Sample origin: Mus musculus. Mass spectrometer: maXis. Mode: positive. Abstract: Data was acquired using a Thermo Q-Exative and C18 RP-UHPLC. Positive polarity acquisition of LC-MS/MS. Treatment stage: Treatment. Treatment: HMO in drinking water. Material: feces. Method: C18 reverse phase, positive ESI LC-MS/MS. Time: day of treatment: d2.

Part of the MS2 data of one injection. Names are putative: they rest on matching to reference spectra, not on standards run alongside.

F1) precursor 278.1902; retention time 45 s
mz[191.086]=100 [C15H11+ (loss of C5H13N)];mz[218.108]=85 [C17H14+•];mz[117.069]=61;mz[91.053]=59 [C7H7+];mz[205.101]=50 [C16H13+ (loss of C4H11N)];mz[204.093]=49 [C16H12+•];mz[233.132]=49 [C18H17+ (loss of C2H7N)];mz[105.070]=47 [C8H9+];mz[179.086]=40 [C14H11+ (loss of C6H13N)];mz[178.078]=38 [C14H10+•];mz[155.085]=33 [C12H11+];mz[129.070]=29 [C10H9+];mz[203.086]=27;mz[192.091]=25;mz[234.952]=19;mz[217.101]=16;mz[153.067]=16;mz[219.113]=14;mz[216.944]=13;mz[103.054]=13 [C8H7+];mz[278.190]=12 [precursor];mz[116.072]=12
Interpretation: Ion formula C20H24N+; adduct and structure open. Likely class: Dibenzocycloheptenes. Estimated probability 1.00.

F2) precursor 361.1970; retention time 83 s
mz[200.128]=100 [C10H18NO3+];mz[186.113]=20 [C9H16NO3+];mz[150.090]=15;mz[182.118]=14;mz[218.139]=14 [C10H20NO4+];mz[86.095]=14;mz[309.179]=13;mz[164.106]=12 [C10H14NO+];mz[201.129]=11;mz[325.177]=10 [C16H25N2O5+ (loss of 2 H2O)];mz[307.165]=9 [C16H23N2O4+ (loss of 3 H2O)];mz[114.055]=9 [C5H8NO2+];mz[116.068]=8;mz[128.106]=8 [C7H14NO+];mz[166.125]=8;mz[126.055]=7 [C6H8NO2+];mz[212.091]=7 [C10H14NO4+];mz[144.063]=6;mz[110.061]=6;mz[263.177]=5;mz[96.044]=5 [C5H6NO+];mz[343.182]=5
Interpretation: Ion formula C16H29N2O7+; adduct and structure open. Estimated probability 0.93.

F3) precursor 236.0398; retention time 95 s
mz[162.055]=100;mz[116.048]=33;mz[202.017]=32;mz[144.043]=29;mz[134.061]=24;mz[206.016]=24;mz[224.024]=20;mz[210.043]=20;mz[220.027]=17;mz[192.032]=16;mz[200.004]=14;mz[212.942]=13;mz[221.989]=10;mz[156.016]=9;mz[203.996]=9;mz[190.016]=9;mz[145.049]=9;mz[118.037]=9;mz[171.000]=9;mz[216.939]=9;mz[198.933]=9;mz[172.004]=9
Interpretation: Not annotated.

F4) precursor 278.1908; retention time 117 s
mz[191.086]=100 [C15H11+ (loss of C5H13N)];mz[218.110]=68 [C17H14+•];mz[105.070]=68 [C8H9+];mz[233.133]=67 [C18H17+ (loss of C2H7N)];mz[179.086]=61 [C14H11+ (loss of C6H13N)];mz[205.102]=54 [C16H13+ (loss of C4H11N)];mz[117.069]=50 [C9H9+];mz[203.085]=46;mz[204.093]=45 [C16H12+•];mz[178.079]=37;mz[155.085]=36 [C12H11+];mz[91.054]=34 [C7H7+];mz[234.953]=33;mz[193.099]=28;mz[129.070]=27 [C10H9+];mz[103.053]=22 [C8H7+];mz[192.090]=20;mz[219.112]=20;mz[234.135]=16;mz[278.193]=16;mz[141.068]=14;mz[232.125]=14 [C18H16+•]
Interpretation: Ion formula C20H24N+; adduct and structure open. Likely class: Dibenzocycloheptenes. Estimated probability 1.00.

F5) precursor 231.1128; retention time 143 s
mz[143.072]=100 [C10H9N+•];mz[158.097]=90 [C11H12N+ (loss of C2H3NO2)];mz[168.080]=76 [C12H10N+ (loss of CH5NO2)];mz[144.077]=36;mz[130.066]=35 [C9H8N+];mz[154.065]=30 [C11H8N+ (loss of C2H7NO2)];mz[159.099]=27;mz[167.075]=23;mz[118.066]=22 [C8H8N+];mz[146.061]=22;mz[157.093]=19;mz[156.079]=18;mz[214.085]=18 [C13H12NO2+ (loss of NH3)];mz[91.056]=16;mz[131.074]=15 [C9H9N+•];mz[129.068]=12;mz[177.099]=11;mz[128.064]=11;mz[95.060]=11 [C5H7N2+];mz[175.082]=10;mz[89.038]=10 [C7H5+];mz[169.088]=10
Interpretation: [M+H]+ of C13H14N2O2: Tetrahydroharman-3-carboxylic acid, CC1NC(C(=O)O)Cc2c1[nH]c1ccccc21, or an isomer much like it. Likely class: Harmala alkaloids. Estimated probability 0.90.
Structure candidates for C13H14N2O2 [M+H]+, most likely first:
- Tetrahydroharman-3-carboxylic acid, CC1NC(C(=O)O)Cc2c1[nH]c1ccccc21 0.48
- CC1c2c([nH]c3ccccc23)CNC1C(=O)O 0.04
- none of these 0.48

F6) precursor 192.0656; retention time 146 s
mz[128.049]=100 [C9H6N+ (loss of CH2O2 + H2O)];mz[146.061]=74 [C9H8NO+ (loss of CH2O2)];mz[129.054]=20;mz[132.044]=19 [C8H6NO+ (loss of C2H4O2)];mz[118.066]=11 [C8H8N+ (loss of C2H2O3)];mz[147.065]=8;mz[122.060]=7;mz[149.108]=6;mz[104.047]=5;mz[159.065]=5;mz[91.053]=5;mz[133.048]=4
Interpretation: Tentative: (2-oxo-2,3-dihydro-1H-indol-3-yl)acetic acid (C10H9NO3, [M+H]+), O=C(O)CC1C(O)=Nc2ccccc21, or a close isomer. Ambiguous: 2-oxo-1,2,3,4-tetrahydroquinoline-4-carboxylic acid (O=C1CC(C(=O)O)c2ccccc2N1) fits too. Compound class: Indoles and derivatives.

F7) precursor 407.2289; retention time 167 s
mz[302.186]=100 [C17H24N3O2+];mz[407.229]=72 [precursor];mz[84.080]=44 [C5H10N+];mz[174.091]=39 [C11H12NO+];mz[257.165]=36 [C16H21N2O+];mz[348.191]=35 [C18H26N3O4+ (loss of C2H5NO)];mz[146.097]=35 [C10H12N+];mz[390.201]=34 [C20H28N3O5+ (loss of NH3)];mz[219.114]=34;mz[344.197]=25 [C19H26N3O3+ (loss of CH5NO2)];mz[362.206]=23 [C19H28N3O4+ (loss of CH3NO)];mz[319.213]=22 [C17H27N4O2+ (loss of C3H4O3)];mz[284.176]=20 [C17H22N3O+];mz[320.197]=20 [C17H26N3O3+ (loss of C3H5NO2)];mz[191.117]=20 [C11H15N2O+];mz[316.204]=19;mz[303.186]=17;mz[201.102]=16 [C12H13N2O+];mz[86.095]=15;mz[389.217]=15 [C20H29N4O4+ (loss of H2O)];mz[365.218]=14 [C18H29N4O4+ (loss of C2H2O)];mz[361.223]=14 [C19H29N4O3+ (loss of CH2O2)]
Interpretation: Ion formula C20H31N4O5+; adduct and structure open. Likely class: Carboxylic acids and derivatives. Estimated probability 0.99.

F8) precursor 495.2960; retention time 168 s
mz[495.296]=100 [precursor];mz[466.270]=31 [C27H36N3O4+ (loss of CH3N)];mz[478.270]=20 [C28H36N3O4+ (loss of NH3)];mz[155.118]=19 [C8H15N2O+];mz[452.253]=13 [C26H34N3O4+ (loss of C2H5N)];mz[467.274]=13;mz[225.092]=12 [C15H13O2+];mz[421.211]=11 [C25H29N2O4+ (loss of C3H10N2)];mz[112.112]=11 [C7H14N+];mz[129.137]=9;mz[100.074]=8;mz[350.175]=6 [C22H24NO3+];mz[271.097]=6;mz[253.086]=6 [C16H13O3+];mz[213.092]=5 [C14H13O2+];mz[479.273]=4;mz[84.081]=4 [C5H10N+];mz[368.187]=4 [C25H24N2O+•];mz[169.132]=4;mz[113.071]=4 [C5H9N2O+];mz[369.181]=3 [C21H25N2O4+];mz[422.216]=3
Interpretation: Likely formula C28H38N4O4 ([M+H]+, ion C28H39N4O4+). Likely class: Macrolactams. Estimated probability 0.96.
Structure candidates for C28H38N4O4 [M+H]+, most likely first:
- O=C1CC2NCCCNCCCCN(CCCN1)C(=O)CCc1ccc(O)c(c1)Oc1ccc2cc1 (in silico) 0.18
- none of these 0.82

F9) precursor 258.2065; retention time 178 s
mz[240.195]=100 [C14H26NO2+ (loss of H2O)];mz[222.185]=46 [C14H24NO+ (loss of 2 H2O)];mz[258.207]=31 [precursor];mz[256.146]=20;mz[241.200]=18;mz[223.188]=16;mz[106.062]=16;mz[149.072]=12;mz[239.118]=12;mz[122.063]=12;mz[119.087]=10;mz[95.085]=10 [C7H11+];mz[132.047]=10;mz[108.081]=10 [C7H10N+];mz[205.079]=10;mz[93.069]=9 [C7H9+];mz[109.099]=8;mz[107.047]=7;mz[234.953]=7;mz[116.049]=7;mz[124.074]=7;mz[109.053]=7
Interpretation: Ion formula C14H28NO3+; adduct and structure open. Estimated probability 0.93.

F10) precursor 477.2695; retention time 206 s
mz[187.145]=100 [C9H19N2O2+];mz[120.080]=34 [C8H10N+];mz[263.139]=26 [C14H19N2O3+];mz[215.140]=24 [C10H19N2O3+];mz[116.070]=23 [C5H10NO2+];mz[188.148]=12;mz[264.143]=5;mz[142.123]=5 [C8H16NO+];mz[101.070]=5
Interpretation: Likely formula C24H36N4O6 ([M+H]+, ion C24H37N4O6+). Likely class: Polypeptides. Estimated probability 0.98.
Structure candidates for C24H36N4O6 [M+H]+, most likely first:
- CCC(C)C(NC(=O)C(N)C(C)O)C(=O)NC(Cc1ccccc1)C(=O)N1CCCC1C(=O)O (in silico) 0.13
- CC(C)CC(NC(=O)C(N)C(C)O)C(=O)NC(Cc1ccccc1)C(=O)N1CCCC1C(=O)O (in silico) 0.08
- none of these 0.79

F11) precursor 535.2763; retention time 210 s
mz[245.149]=100 [C11H21N2O4+];mz[132.065]=65 [C5H10NO3+];mz[263.140]=56 [C14H19N2O3+];mz[116.070]=48 [C5H10NO2+];mz[120.080]=47 [C8H10N+];mz[273.146]=38 [C15H19N3O2+•];mz[225.160]=32 [C12H21N2O2+];mz[130.086]=23 [C6H12NO2+];mz[253.154]=16 [C13H21N2O3+];mz[243.170]=13 [C12H23N2O3+];mz[246.155]=11;mz[112.076]=10 [C6H10NO+];mz[86.096]=9 [C5H12N+];mz[264.144]=7;mz[121.085]=7;mz[133.068]=6;mz[244.173]=6;mz[227.141]=6;mz[271.167]=5;mz[254.158]=5;mz[226.165]=5;mz[274.147]=5
Interpretation: Likely formula C26H38N4O8 ([M+H]+, ion C26H39N4O8+). Likely class: Polypeptides. Estimated probability 0.92.

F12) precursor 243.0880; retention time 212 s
mz[198.067]=100 [C11H8N3O+ (loss of CH3NO)];mz[172.087]=88 [C10H10N3+ (loss of C2HNO2)];mz[216.077]=45 [C11H10N3O2+ (loss of HCN)];mz[170.071]=44 [C10H8N3+ (loss of C2H3NO2)];mz[243.088]=33 [precursor];mz[145.077]=25;mz[173.090]=14;mz[130.065]=11 [C9H8N+];mz[199.068]=10;mz[103.054]=10 [C8H7+];mz[157.066]=9;mz[200.084]=9;mz[217.083]=8;mz[118.066]=7 [C8H8N+];mz[146.080]=6;mz[171.074]=6;mz[197.081]=6 [C11H9N4+ (loss of CH2O2)];mz[190.098]=4;mz[143.059]=4
Interpretation: [M+H]+, C12H10N4O2, Cc1cc2nc3nc(O)nc(O)c3nc2cc1C, lumichrome [level 2]. (Pteridines and derivatives)

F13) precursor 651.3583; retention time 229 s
mz[264.122]=100 [C14H18NO4+];mz[282.133]=78 [C14H20NO5+];mz[359.196]=75 [C20H27N2O4+];mz[405.198]=57 [C16H29N4O8+];mz[369.180]=50 [C21H25N2O4+];mz[341.186]=49 [C20H25N2O3+];mz[377.202]=45 [C15H29N4O7+];mz[339.171]=44 [C20H23N2O3+];mz[311.176]=42 [C19H23N2O2+];mz[263.139]=41 [C14H19N2O3+];mz[387.192]=38 [C21H27N2O5+];mz[371.145]=37 [C16H23N2O8+];mz[120.080]=36 [C8H10N+];mz[229.157]=32 [C14H19N3+•];mz[482.262]=26 [C24H38N2O8+•];mz[360.199]=23;mz[389.152]=23;mz[276.074]=20 [C13H12N2O5+•];mz[246.109]=20 [C9H16N3O5+];mz[423.215]=20;mz[395.216]=19 [C20H31N2O6+];mz[116.070]=19 [C5H10NO2+]
Interpretation: Likely formula C32H50N4O10 ([M+H]+, ion C32H51N4O10+). Likely class: Carboxylic acids and derivatives. Estimated probability 0.94.

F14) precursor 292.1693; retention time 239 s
mz[229.100]=100 [C18H13+ (loss of C2H9NO)];mz[204.093]=67 [C16H12+•];mz[178.078]=63 [C14H10+•];mz[191.086]=51 [C15H11+];mz[219.115]=43;mz[228.093]=30 [C18H12+•];mz[230.105]=29;mz[91.054]=28 [C7H7+];mz[217.100]=21 [C17H13+ (loss of C3H9NO)];mz[232.088]=19 [C17H12O+•];mz[292.170]=18 [precursor];mz[203.085]=18 [C16H11+ (loss of C4H11NO)];mz[192.087]=17;mz[215.085]=16 [C17H11+ (loss of C3H11NO)];mz[247.112]=14 [C18H15O+ (loss of C2H7N)];mz[216.092]=13 [C17H12+•];mz[202.077]=13 [C16H10+•];mz[200.072]=11;mz[131.051]=11;mz[204.138]=10 [C13H18NO+ (loss of C7H4)];mz[110.068]=10;mz[185.061]=8
Interpretation: Likely formula C20H21NO ([M+H]+, ion C20H22NO+). Estimated probability 0.92.
Structure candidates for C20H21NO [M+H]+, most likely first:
- CN(C)CCC=C1c2ccccc2C2OC2c2ccccc21 0.25
- CN(C)CCC=C1c2ccccc2CC(=O)c2ccccc21 (in silico) 0.11
- none of these 0.64

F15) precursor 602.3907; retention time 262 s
mz[263.139]=100 [C14H19N2O3+];mz[227.175]=39 [C12H23N2O2+];mz[313.176]=35 [C15H25N2O5+];mz[264.141]=24;mz[199.181]=23 [C11H23N2O+];mz[519.413]=18;mz[501.405]=17 [C29H51N5O2+•];mz[502.407]=17;mz[295.167]=15 [C18H21N3O+•];mz[200.092]=13 [C9H14NO4+];mz[120.082]=13;mz[520.415]=12;mz[376.226]=11 [C22H32O5+•];mz[341.169]=11 [C16H25N2O6+];mz[116.071]=11 [C5H10NO2+];mz[323.161]=10 [C16H23N2O5+];mz[129.102]=10 [C6H13N2O+];mz[227.105]=9;mz[251.137]=8;mz[342.170]=7 [C20H24NO4+];mz[228.091]=6;mz[86.096]=6 [C5H12N+]
Interpretation: Likely formula C32H51N5O6 ([M+H]+, ion C32H52N5O6+). Likely class: Polypeptides. Estimated probability 0.90.

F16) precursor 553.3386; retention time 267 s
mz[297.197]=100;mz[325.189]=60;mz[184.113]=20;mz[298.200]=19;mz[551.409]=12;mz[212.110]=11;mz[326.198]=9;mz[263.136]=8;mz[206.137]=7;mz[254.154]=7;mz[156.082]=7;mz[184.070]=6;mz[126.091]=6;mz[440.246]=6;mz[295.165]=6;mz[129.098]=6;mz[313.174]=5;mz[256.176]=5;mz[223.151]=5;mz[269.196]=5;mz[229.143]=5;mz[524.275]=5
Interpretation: Unknown.

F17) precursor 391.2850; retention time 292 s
mz[355.262]=100 [C24H35O2+ (loss of 2 H2O)];mz[159.117]=84 [C12H15+];mz[161.133]=44 [C12H17+];mz[147.117]=41 [C11H15+];mz[199.148]=41 [C15H19+];mz[213.165]=38;mz[145.101]=35 [C11H13+];mz[337.253]=35 [C24H33O+ (loss of 3 H2O)];mz[356.267]=30;mz[173.132]=29 [C13H17+];mz[185.134]=26;mz[133.101]=26 [C10H13+];mz[107.086]=24 [C8H11+];mz[193.123]=24;mz[175.150]=24;mz[157.101]=24 [C12H13+];mz[135.116]=23 [C10H15+];mz[105.070]=22 [C8H9+];mz[131.085]=22 [C10H11+];mz[187.150]=22;mz[109.100]=21 [C8H13+];mz[177.128]=21 [C12H17O+]
Interpretation: Likely formula C24H38O4 ([M+H]+, ion C24H39O4+). Likely class: Steroids and steroid derivatives. Estimated probability 0.80.
Structure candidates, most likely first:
- CC(CCC(=O)O)C1CCC2C3CC(=O)C4CC(O)CCC4(C)C3CCC12C as [M+H]+ 0.16
- 3beta,7beta-Dihydroxychol-5-en-24-oic Acid, CC(CCC(=O)O)C1CCC2C3C(O)C=C4CC(O)CCC4(C)C3CCC12C as [M+H]+ 0.06
- Muricholic acid, CC(CCC(=O)O)C1CCC2C3C(O)C(O)C4CC(O)CCC4(C)C3CCC12C as [M+H-H2O]+ 0.04
- 12alpha-hydroxy-3-oxo-5beta-cholan-24-oate, CC(CCC(=O)O)C1CCC2C3CCC4CC(=O)CCC4(C)C3CC(O)C12C as [M+H]+ 0.04
- none of these 0.70

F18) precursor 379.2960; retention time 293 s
mz[344.258]=100 [C22H34NO2+ (loss of H2O + NH3)];mz[361.285]=88 [C22H37N2O2+ (loss of H2O)];mz[147.081]=71 [C10H11O+];mz[245.190]=59 [C17H25O+];mz[175.075]=57 [C11H11O2+];mz[175.111]=45 [C12H15O+];mz[163.076]=44 [C10H11O2+];mz[151.076]=37 [C9H11O2+];mz[273.186]=35;mz[227.179]=31;mz[345.262]=30;mz[109.100]=28 [C8H13+];mz[161.097]=27;mz[129.070]=27 [C10H9+];mz[379.294]=24 [precursor];mz[290.210]=24 [C18H28NO2+ (loss of C4H11NO)];mz[189.127]=24 [C13H17O+];mz[185.096]=23 [C13H13O+];mz[157.102]=23 [C12H13+];mz[143.085]=23 [C11H11+];mz[171.117]=21 [C13H15+];mz[255.175]=21
Interpretation: Ion formula probably C22H39N2O3+. Estimated probability 0.54.

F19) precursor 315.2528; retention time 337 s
mz[95.085]=100 [C7H11+];mz[109.101]=72 [C8H13+];mz[105.069]=56 [C8H9+];mz[107.085]=46 [C8H11+];mz[121.102]=43 [C9H13+];mz[93.068]=41;mz[133.101]=38 [C10H13+];mz[161.133]=35 [C12H17+];mz[135.116]=29 [C10H15+];mz[145.101]=26 [C11H13+];mz[81.069]=24;mz[119.086]=24 [C9H11+];mz[163.146]=23;mz[131.084]=22 [C10H11+];mz[147.116]=20;mz[261.223]=19;mz[123.116]=19 [C9H15+];mz[187.151]=18;mz[149.132]=16 [C11H17+];mz[91.055]=16 [C7H7+];mz[155.105]=16;mz[279.230]=15 [C18H31O2+ (loss of 2 H2O)]
Interpretation: Level 3: related to the [M+H]+ ion of PGE1 alcohol, CCCCCC(O)C=CC1C(O)CC(=O)C1CCCCCCCO, with -C2H2 (-26.0157 Da). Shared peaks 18, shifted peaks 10. That gives C18H34O4 ([M+H]+). Treat the relationship as a lead only.

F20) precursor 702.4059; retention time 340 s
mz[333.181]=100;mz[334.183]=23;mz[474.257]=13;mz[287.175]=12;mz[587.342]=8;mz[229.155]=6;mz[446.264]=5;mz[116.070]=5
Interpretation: No confident match or formula.

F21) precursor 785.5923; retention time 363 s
mz[357.280]=100 [C24H37O2+];mz[358.282]=30;mz[339.269]=10 [C24H35O+]
Interpretation: Ion formula C48H81O8+; adduct and structure open. Likely class: Steroids and steroid derivatives. Estimated probability 1.00.
Structure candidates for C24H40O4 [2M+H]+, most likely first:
- Deoxycholic acid, CC(CCC(=O)O)C1CCC2C3CCC4CC(O)CCC4(C)C3CC(O)C12C 0.30
- ChenoDeoxyCholic acid, CC(CCC(=O)O)C1CCC2C3C(O)CC4CC(O)CCC4(C)C3CCC12C 0.13
- Hyodeoxycholic acid, CC(CCC(=O)O)C1CCC2C3CC(O)C4CC(O)CCC4(C)C3CCC12C 0.05
- CC(CCC(=O)O)C1CCC2C3CCC4CC(O)CCC4(C)C3C(O)CC12C 0.04
- 1beta,3alpha-Dihydroxy-5beta-cholan-24-oic Acid, CC(CCC(=O)O)C1CCC2C3CCC4CC(O)CC(O)C4(C)C3CCC12C 0.03
- none of these 0.45

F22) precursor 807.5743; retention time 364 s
mz[415.282]=100;mz[413.266]=49;mz[416.286]=29;mz[414.271]=17;mz[433.291]=14 [C24H42NaO5+];mz[417.286]=4
Interpretation: Ion formula C48H80NaO8+; adduct and structure open. Likely class: Steroids and steroid derivatives. Estimated probability 1.00.

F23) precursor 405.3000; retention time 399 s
mz[309.257]=100 [C23H33+ (loss of C2H8O4)];mz[145.102]=59 [C11H13+];mz[213.164]=29 [C16H21+];mz[201.165]=28 [C15H21+];mz[355.261]=28 [C24H35O2+ (loss of CH6O2)];mz[105.069]=26 [C8H9+];mz[215.182]=25;mz[310.260]=25;mz[199.147]=25 [C15H19+];mz[227.181]=21;mz[369.277]=21 [C25H37O2+ (loss of 2 H2O)];mz[107.084]=20 [C8H11+];mz[147.116]=19;mz[337.255]=19;mz[159.117]=19 [C12H15+];mz[135.117]=18 [C10H15+];mz[319.240]=18 [C24H31+ (loss of CH10O4)];mz[149.132]=16 [C11H17+];mz[187.149]=15 [C14H19+];mz[200.150]=15;mz[157.101]=15 [C12H13+];mz[109.101]=14 [C8H13+]
Interpretation: Level 3: C25H40O4 | [M+H]+ | methyl (3alpha)-3-hydroxy-12-oxocholan-24-oate or isomer | COC(=O)CCC(C)C1CCC2C3CCC4CC(O)CCC4(C)C3CC(=O)C12C. Class: Lipids and lipid-like molecules / Steroids and steroid derivatives.

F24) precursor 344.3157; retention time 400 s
mz[283.262]=100 [C18H35O2+ (loss of C2H7NO)];mz[284.263]=44;mz[106.086]=19 [C4H12NO2+];mz[88.074]=16;mz[297.163]=13;mz[297.293]=11;mz[109.100]=10 [C8H13+];mz[94.071]=10;mz[295.868]=9;mz[251.185]=9;mz[107.091]=8;mz[128.990]=8;mz[330.397]=8;mz[268.057]=8;mz[215.126]=8;mz[221.900]=8;mz[312.892]=8;mz[211.133]=8;mz[113.075]=7;mz[203.051]=7;mz[324.874]=7;mz[341.903]=7
Interpretation: Ion formula C20H42NO3+; adduct and structure open. Estimated probability 0.98.
Structure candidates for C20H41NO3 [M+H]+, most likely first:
- N,N-bis(2-hydroxyethyl)hexadecanamide, CCCCCCCCCCCCCCCC(=O)N(CCO)CCO 0.23
- 2-(2-aminoethoxy)ethyl hexadecanoate, CCCCCCCCCCCCCCCC(=O)OCCOCCN 0.03
- none of these 0.74
